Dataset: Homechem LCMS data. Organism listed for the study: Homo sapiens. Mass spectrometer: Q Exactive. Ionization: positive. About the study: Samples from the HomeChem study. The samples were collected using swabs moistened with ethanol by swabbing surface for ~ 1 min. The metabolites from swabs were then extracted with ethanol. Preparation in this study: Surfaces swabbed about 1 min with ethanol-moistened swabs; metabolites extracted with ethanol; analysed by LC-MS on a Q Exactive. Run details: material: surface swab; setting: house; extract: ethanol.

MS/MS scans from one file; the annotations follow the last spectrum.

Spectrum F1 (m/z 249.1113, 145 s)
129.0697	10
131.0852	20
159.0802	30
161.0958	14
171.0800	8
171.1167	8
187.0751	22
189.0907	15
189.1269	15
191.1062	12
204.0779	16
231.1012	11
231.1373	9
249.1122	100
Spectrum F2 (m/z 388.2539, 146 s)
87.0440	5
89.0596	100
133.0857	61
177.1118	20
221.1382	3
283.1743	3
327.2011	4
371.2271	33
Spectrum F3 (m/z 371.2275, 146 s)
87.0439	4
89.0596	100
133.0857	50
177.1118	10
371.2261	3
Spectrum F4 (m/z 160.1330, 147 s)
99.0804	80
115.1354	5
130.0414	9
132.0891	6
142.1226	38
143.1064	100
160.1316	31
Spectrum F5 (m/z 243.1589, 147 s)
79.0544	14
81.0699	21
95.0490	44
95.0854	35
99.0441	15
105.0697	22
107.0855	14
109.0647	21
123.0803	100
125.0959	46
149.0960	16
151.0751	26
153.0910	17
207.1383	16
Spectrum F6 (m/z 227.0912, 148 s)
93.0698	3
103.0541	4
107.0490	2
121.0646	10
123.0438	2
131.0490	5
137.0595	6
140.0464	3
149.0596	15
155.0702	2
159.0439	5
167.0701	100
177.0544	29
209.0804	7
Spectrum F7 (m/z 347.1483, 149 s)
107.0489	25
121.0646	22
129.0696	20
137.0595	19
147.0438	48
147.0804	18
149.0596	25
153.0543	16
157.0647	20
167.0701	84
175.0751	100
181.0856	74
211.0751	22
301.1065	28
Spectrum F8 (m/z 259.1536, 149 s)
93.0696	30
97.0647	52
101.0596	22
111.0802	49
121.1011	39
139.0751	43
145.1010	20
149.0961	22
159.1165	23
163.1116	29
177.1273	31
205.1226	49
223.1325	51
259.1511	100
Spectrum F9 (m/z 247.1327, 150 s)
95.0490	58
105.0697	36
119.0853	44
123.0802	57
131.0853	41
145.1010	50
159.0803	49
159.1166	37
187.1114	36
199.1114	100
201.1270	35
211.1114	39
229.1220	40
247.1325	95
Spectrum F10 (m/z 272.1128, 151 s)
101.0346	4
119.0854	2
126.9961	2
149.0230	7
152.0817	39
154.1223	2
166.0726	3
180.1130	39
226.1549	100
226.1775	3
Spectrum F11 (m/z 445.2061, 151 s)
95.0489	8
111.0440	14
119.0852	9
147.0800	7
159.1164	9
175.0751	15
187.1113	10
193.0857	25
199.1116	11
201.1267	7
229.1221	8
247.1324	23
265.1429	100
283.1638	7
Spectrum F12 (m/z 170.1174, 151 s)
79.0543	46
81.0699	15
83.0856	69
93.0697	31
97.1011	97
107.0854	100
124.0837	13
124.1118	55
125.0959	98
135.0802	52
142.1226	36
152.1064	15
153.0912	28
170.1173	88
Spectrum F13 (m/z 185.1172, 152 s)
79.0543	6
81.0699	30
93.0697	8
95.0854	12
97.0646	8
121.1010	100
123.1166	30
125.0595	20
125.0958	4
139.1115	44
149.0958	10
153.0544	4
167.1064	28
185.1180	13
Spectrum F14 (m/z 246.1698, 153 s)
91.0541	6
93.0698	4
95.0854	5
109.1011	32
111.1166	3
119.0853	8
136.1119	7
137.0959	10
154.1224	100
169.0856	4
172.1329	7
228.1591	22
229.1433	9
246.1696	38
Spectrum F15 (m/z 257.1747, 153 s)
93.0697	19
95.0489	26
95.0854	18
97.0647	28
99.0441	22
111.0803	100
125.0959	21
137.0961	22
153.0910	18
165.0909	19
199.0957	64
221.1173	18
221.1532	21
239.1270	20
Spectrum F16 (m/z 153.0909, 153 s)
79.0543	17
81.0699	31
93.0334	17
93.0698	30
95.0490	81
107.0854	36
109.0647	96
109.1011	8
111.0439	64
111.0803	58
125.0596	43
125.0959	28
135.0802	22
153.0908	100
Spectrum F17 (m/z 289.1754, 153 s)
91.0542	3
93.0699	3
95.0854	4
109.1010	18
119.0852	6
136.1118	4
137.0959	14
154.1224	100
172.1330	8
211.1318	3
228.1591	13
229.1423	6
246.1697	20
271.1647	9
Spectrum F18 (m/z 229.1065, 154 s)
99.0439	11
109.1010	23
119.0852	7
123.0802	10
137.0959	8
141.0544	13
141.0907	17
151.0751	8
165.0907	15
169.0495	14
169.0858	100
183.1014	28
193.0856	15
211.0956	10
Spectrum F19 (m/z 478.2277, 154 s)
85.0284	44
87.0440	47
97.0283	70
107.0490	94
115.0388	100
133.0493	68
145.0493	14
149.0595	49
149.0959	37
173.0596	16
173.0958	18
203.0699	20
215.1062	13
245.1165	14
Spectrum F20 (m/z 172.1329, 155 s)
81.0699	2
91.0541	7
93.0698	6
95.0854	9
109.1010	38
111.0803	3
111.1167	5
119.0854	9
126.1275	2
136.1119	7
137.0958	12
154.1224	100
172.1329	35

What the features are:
F1 (249.1113): Composition C14H17O4+; not identified further.
Peak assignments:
  129.0697: C10H9+
  131.0852: C10H11+
  159.0802: C11H11O+ (loss of C3H6O3)
  161.0958: C11H13O+ (loss of C3H4O3)
  171.0800: C12H11O+ (loss of C2H6O3)
  171.1167: C13H15+ (loss of CH2O4)
  187.0751: C12H11O2+ (loss of C2H6O2)
  189.0907: C12H13O2+ (loss of C2H4O2)
  191.1062: C12H15O2+ (loss of C2H2O2)
  204.0779: C12H12O3+•
  231.1012: C14H15O3+ (loss of H2O)
  249.1122: C14H17O4+ precursor
F2 (388.2539): Octaethylene glycol, OCCOCCOCCOCCOCCOCCOCCOCCO; C16H34O9, [M+NH4]+. No standard was run. Likely class: Organooxygen compounds.
Ranked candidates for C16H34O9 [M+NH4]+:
  92% Octaethylene glycol, OCCOCCOCCOCCOCCOCCOCCOCCO
  8% none of these
Peak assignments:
  87.0440: C4H7O2+
  89.0596: C4H9O2+ (*CCOCCO)
  133.0857: C6H13O3+ (*CCOCCOCCO)
  177.1118: C8H17O4+ (*CCOCCOCCOCCO)
  371.2271: C16H35O9+ (loss of NH3)
F3 (371.2275): Composition C16H35O9+; not identified further. Likely class: Organooxygen compounds.
Peak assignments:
  89.0596: C4H9O2+
  133.0857: C6H13O3+
  177.1118: C8H17O4+
  371.2261: C16H35O9+ precursor
F4 (160.1330): Composition C8H18NO2+; not identified further.
Peak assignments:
  99.0804: C6H11O+ (loss of C2H7NO)
  142.1226: C8H16NO+ (loss of H2O)
  143.1064: C8H15O2+ (loss of NH3)
  160.1316: C8H18NO2+ precursor
F5 (243.1589): Likely formula C13H22O4 ([M+H]+, ion C13H23O4+).
Peak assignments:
  79.0544: C6H7+
  81.0699: C6H9+
  95.0490: C6H7O+
  95.0854: C7H11+
  99.0441: C5H7O2+
  105.0697: C8H9+
  107.0855: C8H11+
  109.0647: C7H9O+
  123.0803: C8H11O+
  149.0960: C10H13O+ (loss of C3H10O3)
  153.0910: C9H13O2+ (loss of C4H10O2)
  207.1383: C13H19O2+ (loss of 2 H2O)
F6 (227.0912): Likely formula C11H14O5 ([M+H]+, ion C11H15O5+).
Peak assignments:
  121.0646: C8H9O+
  131.0490: C9H7O+ (loss of C2H8O4)
  137.0595: C8H9O2+ (loss of C3H6O3)
  149.0596: C9H9O2+ (loss of C2H6O3)
  159.0439: C10H7O2+ (loss of CH8O3)
  167.0701: C9H11O3+ (loss of C2H4O2)
  177.0544: C10H9O3+ (loss of CH6O2)
  209.0804: C11H13O4+ (loss of H2O)
F7 (347.1483): Composition C19H23O6+; not identified further.
Peak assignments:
  107.0489: C7H7O+
  121.0646: C8H9O+
  129.0696: C10H9+
  137.0595: C8H9O2+
  147.0438: C9H7O2+
  147.0804: C10H11O+
  149.0596: C9H9O2+
  153.0543: C8H9O3+
  157.0647: C11H9O+
  167.0701: C9H11O3+
  175.0751: C11H11O2+
  181.0856: C10H13O3+
  211.0751: C14H11O2+
  301.1065: C17H17O5+ (loss of C2H6O)
F8 (259.1536): Not annotated.
F9 (247.1327): Composition C15H19O3+; not identified further. Co-elutes with F11, which gives this ion as a fragment: possibly formed in the source.
Peak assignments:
  95.0490: C6H7O+
  105.0697: C8H9+
  119.0853: C9H11+
  123.0802: C8H11O+
  131.0853: C10H11+
  145.1010: C11H13+
  159.0803: C11H11O+ (loss of C4H8O2)
  159.1166: C12H15+ (loss of C3H4O3)
  187.1114: C13H15O+ (loss of C2H4O2)
  199.1114: C14H15O+ (loss of CH4O2)
  201.1270: C14H17O+ (loss of CH2O2)
  211.1114: C15H15O+ (loss of 2 H2O)
  229.1220: C15H17O2+ (loss of H2O)
  247.1325: C15H19O3+ precursor
F10 (272.1128): Unassigned.
F11 (445.2061): Level 2: C21H32O10 | [M+H]+ | CC(C=CC1(O)C2(C)COC1(C)CC(OC1OC(CO)C(O)C(O)C1O)C2)=CC(=O)O Isomers are not excluded. Belongs to Prenol lipids.
Peak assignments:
  95.0489: C6H7O+
  111.0440: C6H7O2+
  119.0852: C9H11+
  147.0800: C10H11O+
  159.1164: C12H15+
  175.0751: C11H11O2+
  187.1113: C13H15O+
  193.0857: C11H13O3+
  199.1116: C14H15O+
  201.1267: C14H17O+
  229.1221: C15H17O2+
  247.1324: C15H19O3+
  265.1429: C15H21O4+
F12 (170.1174): Composition C9H16NO2+; not identified further.
Ranked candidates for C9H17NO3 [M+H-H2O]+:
  10% 9-amino-9-oxononanoic acid, NC(=O)CCCCCCCC(=O)O
  90% none of these
Peak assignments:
  79.0543: C6H7+ (loss of C3H9NO2)
  81.0699: C6H9+ (loss of C3H7NO2)
  83.0856: C6H11+ (loss of C3H5NO2)
  93.0697: C7H9+ (loss of C2H7NO2)
  97.1011: C7H13+ (loss of C2H3NO2)
  107.0854: C8H11+ (loss of CH5NO2)
  124.1118: C8H14N+ (loss of CH2O2)
  142.1226: C8H16NO+ (loss of CO)
  152.1064: C9H14NO+ (loss of H2O)
  153.0912: C9H13O2+ (loss of NH3)
  170.1173: C9H16NO2+ precursor
F13 (185.1172): Composition C10H17O3+; not identified further.
Peak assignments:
  79.0543: C6H7+
  81.0699: C6H9+
  93.0697: C7H9+ (loss of C3H8O3)
  95.0854: C7H11+ (loss of C3H6O3)
  97.0646: C6H9O+ (loss of C4H8O2)
  121.1010: C9H13+ (loss of CH2O2 + H2O)
  123.1166: C9H15+ (loss of CH2O3)
  125.0595: C7H9O2+ (loss of C3H8O)
  139.1115: C9H15O+ (loss of CH2O2)
  149.0958: C10H13O+ (loss of 2 H2O)
  167.1064: C10H15O2+ (loss of H2O)
  185.1180: C10H17O3+ precursor
F14 (246.1698): Composition C12H24NO4+; not identified further.
Peak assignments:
  91.0541: C7H7+
  93.0698: C7H9+
  95.0854: C7H11+
  109.1011: C8H13+
  119.0853: C9H11+
  136.1119: C9H14N+
  137.0959: C9H13O+
  154.1224: C9H16NO+ (loss of C3H8O3)
  169.0856: C9H13O3+ (loss of C3H11NO)
  172.1329: C9H18NO2+ (loss of C3H6O2)
  228.1591: C12H22NO3+ (loss of H2O)
  229.1433: C12H21O4+ (loss of NH3)
  246.1696: C12H24NO4+ precursor
F15 (257.1747): Composition C14H25O4+; not identified further.
Peak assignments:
  93.0697: C7H9+
  95.0489: C6H7O+
  95.0854: C7H11+
  97.0647: C6H9O+
  99.0441: C5H7O2+
  111.0803: C7H11O+
  137.0961: C9H13O+
  153.0910: C9H13O2+
  199.0957: C10H15O4+ (loss of C4H10)
  221.1532: C14H21O2+ (loss of 2 H2O)
F16 (153.0909): Composition C9H13O2+; not identified further.
Peak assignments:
  79.0543: C6H7+ (loss of C3H6O2)
  81.0699: C6H9+ (loss of C3H4O2)
  93.0334: C6H5O+ (loss of C3H8O)
  93.0698: C7H9+ (loss of C2H4O2)
  95.0490: C6H7O+ (loss of C3H6O)
  107.0854: C8H11+ (loss of CH2O2)
  109.0647: C7H9O+ (loss of C2H4O)
  109.1011: C8H13+ (loss of CO2)
  111.0439: C6H7O2+ (loss of C3H6)
  111.0803: C7H11O+ (loss of C2H2O)
  125.0596: C7H9O2+ (loss of C2H4)
  153.0908: C9H13O2+ precursor
F17 (289.1754): Likely formula C13H24N2O5 ([M+H]+, ion C13H25N2O5+).
Peak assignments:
  109.1010: C8H13+
  119.0852: C9H11+
  136.1118: C9H14N+
  137.0959: C9H13O+
  154.1224: C9H16NO+
  172.1330: C9H18NO2+
  228.1591: C12H22NO3+ (loss of CH3NO2)
  229.1423: C12H21O4+ (loss of CH4N2O)
  246.1697: C12H24NO4+ (loss of HNCO)
  271.1647: C13H23N2O4+ (loss of H2O)
F18 (229.1065): Likely formula C11H16O5 ([M+H]+, ion C11H17O5+).
Peak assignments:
  99.0439: C5H7O2+
  109.1010: C8H13+
  119.0852: C9H11+
  123.0802: C8H11O+
  137.0959: C9H13O+ (loss of C2H4O4)
  141.0544: C7H9O3+ (loss of C4H8O2)
  141.0907: C8H13O2+ (loss of C3H4O3)
  151.0751: C9H11O2+ (loss of C2H6O3)
  165.0907: C10H13O2+ (loss of CH2O2 + H2O)
  169.0495: C8H9O4+ (loss of C3H8O)
  169.0858: C9H13O3+ (loss of C2H4O2)
  183.1014: C10H15O3+ (loss of CH2O2)
  193.0856: C11H13O3+ (loss of 2 H2O)
  211.0956: C11H15O4+ (loss of H2O)
F19 (478.2277): C21H32O11, [M+NH4]+, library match (level 2). SMILES O1CC(O)(CO)C(O)C1OCC1OC(OC(C)CCc2ccc(O)cc2)C(O)C(O)C1O Stereochemistry is not determined. Class: Lipids and lipid-like molecules > Fatty Acyls.
Peak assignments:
  85.0284: C4H5O2+
  87.0440: C4H7O2+
  97.0283: C5H5O2+
  107.0490: C7H7O+
  115.0388: C5H7O3+
  133.0493: C5H9O4+
  145.0493: C6H9O4+
  149.0595: C9H9O2+
  149.0959: C10H13O+
  173.0596: C11H9O2+
  173.0958: C12H13O+
  203.0699: C12H11O3+
  215.1062: C14H15O2+
  245.1165: C15H17O3+
F20 (172.1329): [M+H]+ of gabapentin (C9H17NO2); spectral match. NCC1(CC(=O)O)CCCCC1. Class: Organic acids and derivatives > Carboxylic acids and derivatives.
Peak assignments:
  81.0699: C6H9+ (loss of C3H9NO2)
  91.0541: C7H7+ (loss of C2H11NO2)
  93.0698: C7H9+ (loss of C2H9NO2)
  95.0854: C7H11+ (loss of C2H7NO2)
  109.1010: C8H13+ (loss of CH5NO2)
  119.0854: C9H11+ (loss of 2 H2O + NH3)
  126.1275: C8H16N+ (loss of CH2O2)
  136.1119: C9H14N+ (loss of 2 H2O)
  137.0958: C9H13O+ (loss of H2O + NH3)
  154.1224: C9H16NO+ (loss of H2O)
  172.1329: C9H18NO2+ precursor
